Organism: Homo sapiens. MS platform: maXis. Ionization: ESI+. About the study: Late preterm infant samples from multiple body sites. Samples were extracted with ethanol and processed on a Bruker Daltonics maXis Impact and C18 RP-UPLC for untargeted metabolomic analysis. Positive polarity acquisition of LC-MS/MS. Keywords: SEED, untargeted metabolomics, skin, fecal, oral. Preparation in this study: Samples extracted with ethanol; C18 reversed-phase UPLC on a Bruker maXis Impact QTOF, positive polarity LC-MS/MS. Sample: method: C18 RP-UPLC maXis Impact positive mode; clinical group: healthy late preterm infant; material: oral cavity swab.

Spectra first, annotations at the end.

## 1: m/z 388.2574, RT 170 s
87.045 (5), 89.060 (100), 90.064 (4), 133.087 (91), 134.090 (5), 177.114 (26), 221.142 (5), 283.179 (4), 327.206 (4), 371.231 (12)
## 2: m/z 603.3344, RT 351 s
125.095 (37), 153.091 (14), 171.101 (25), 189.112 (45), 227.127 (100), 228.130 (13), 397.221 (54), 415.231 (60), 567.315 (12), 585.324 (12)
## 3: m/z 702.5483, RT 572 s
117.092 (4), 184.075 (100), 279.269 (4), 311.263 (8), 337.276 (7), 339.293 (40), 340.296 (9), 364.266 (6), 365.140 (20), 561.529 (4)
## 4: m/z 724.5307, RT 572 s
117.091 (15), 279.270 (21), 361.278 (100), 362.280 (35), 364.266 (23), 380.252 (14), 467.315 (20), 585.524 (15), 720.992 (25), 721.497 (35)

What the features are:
1 (388.2574): Composition C16H38NO9+; not identified further. Likely class: Organooxygen compounds.
Peak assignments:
  371.231: C16H35O9+ (loss of NH3)
  327.206: C14H31O8+ (loss of C2H7NO)
  133.087: C6H13O3+
  89.060: C4H9O2+
  87.045: C4H7O2+
2 (603.3344): Composition C30H51O12+; not identified further. This ion alone may not settle the call.
Peak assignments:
  585.324: C30H49O11+ (loss of H2O)
  567.315: C30H47O10+ (loss of 2 H2O)
  415.231: C21H35O8+ (loss of C9H16O4)
  397.221: C21H33O7+
  227.127: C12H19O4+
  189.112: C9H17O4+
  171.101: C9H15O3+
  153.091: C9H13O2+
  125.095: C8H13O+
3 (702.5483): Composition C39H77NO7P+; not identified further. Likely class: Glycerophospholipids.
Peak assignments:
  561.529: C37H69O3+ (loss of C2H8NO4P)
  337.276: C21H37O3+
  279.269: C19H35O+
4 (724.5307): Composition C41H75NO7P+; not identified further. Likely class: Glycerophospholipids.
Peak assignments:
  585.524: C39H69O3+ (loss of C2H6NO4P)
  467.315: C23H48O7P+
  279.270: C19H35O+
  117.091: C6H13O2+
